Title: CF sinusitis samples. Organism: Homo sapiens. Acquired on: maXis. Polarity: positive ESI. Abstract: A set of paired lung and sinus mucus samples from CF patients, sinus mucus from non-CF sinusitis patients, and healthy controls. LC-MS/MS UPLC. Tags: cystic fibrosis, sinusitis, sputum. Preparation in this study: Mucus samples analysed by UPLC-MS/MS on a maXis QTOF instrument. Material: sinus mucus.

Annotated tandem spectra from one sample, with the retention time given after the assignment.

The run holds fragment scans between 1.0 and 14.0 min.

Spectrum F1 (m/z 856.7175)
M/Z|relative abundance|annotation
184.0751|100|C5H15NO4P+
856.7255|18|C50H99NO7P+ precursor
348.8700|13|
713.7729|12|
213.1080|12|
586.7564|11|
294.9392|10|
146.9754|10|
851.0804|9|
762.8073|9|
518.8917|8|
606.8303|8|
391.3396|8|C29H43+
492.8999|8|
[M+H]+ of PC O-42:2, C50H98NO7P (rule-based lipid annotation). It comes off at 8.79 min.

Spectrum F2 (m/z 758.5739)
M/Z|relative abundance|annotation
184.0743|100|C5H15NO4P+
226.9550|22|
758.5756|17|C42H81NO8P+ precursor
216.9267|10|
265.9644|10|
166.0714|7|C5H12NO5+
587.8754|7|
401.9370|7|
145.9662|7|
378.8929|7|
221.1191|6|C13H17O3+
284.9124|6|
312.8883|6|
559.9151|6|
phosphatidylcholine; PC 34:2; C42H80NO8P; [M+H]+. It comes off at 10.31 min.

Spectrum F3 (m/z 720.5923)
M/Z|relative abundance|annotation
184.0753|100|C5H15NO4P+
226.9562|12|
549.9714|10|
720.6017|10|C40H83NO7P+ precursor
300.8922|10|
578.5302|10|C33H73NO4P+
720.5927|10|C40H83NO7P+ precursor
522.2836|9|
717.4783|8|
488.3374|8|
617.2681|7|
526.2938|7|
249.1083|7|
227.1345|7|
[M+H]+ of PC O-32:0, C40H82NO7P (rule-based lipid annotation). It comes off at 9.00 min.

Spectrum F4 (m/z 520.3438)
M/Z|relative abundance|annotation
184.0751|100|C5H15NO4P+
104.1078|27|C5H14NO+
133.0870|27|
258.1082|14|
502.3388|12|
125.0015|10|
102.0672|8|
244.1328|7|C8H23NO5P+
442.4803|7|
367.8717|7|
373.3736|7|
387.8475|7|
145.0258|7|
493.2403|7|
Fragments are those of a lysophosphatidylcholine. Mass fits LPC 18:2, C26H50NO7P, as [M+H]+. Double-bond position and branching are not determined. It comes off at 6.09 min.

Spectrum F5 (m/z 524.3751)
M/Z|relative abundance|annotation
184.0752|100|C5H15NO4P+
104.1077|24|C5H14NO+
522.6033|20|
177.1132|16|
440.1348|16|
393.4764|14|
363.2979|12|
145.0779|11|
107.9727|11|
133.0848|11|
341.3084|11|C21H41O3+
386.8565|11|
442.2626|11|
207.0534|11|
Fragments are those of a lysophosphatidylcholine. Mass fits LPC 18:0, C26H54NO7P, as [M+H]+. It comes off at 6.93 min.

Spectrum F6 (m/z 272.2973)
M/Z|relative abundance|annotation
272.2972|100|C17H38NO+ precursor
214.2539|95|C14H32N+ (loss of C3H6O)
104.1083|29|C5H14NO+
215.2595|22|
102.0910|14|C5H12NO+
248.9482|11|
212.2365|10|
219.9193|10|
209.9357|9|
214.2164|8|
239.9393|8|
211.9040|8|
213.2446|8|
116.9405|7|
Composition C17H38NO+; not identified further. Likely class: Organonitrogen compounds. Estimated probability 0.90. It comes off at 5.41 min.
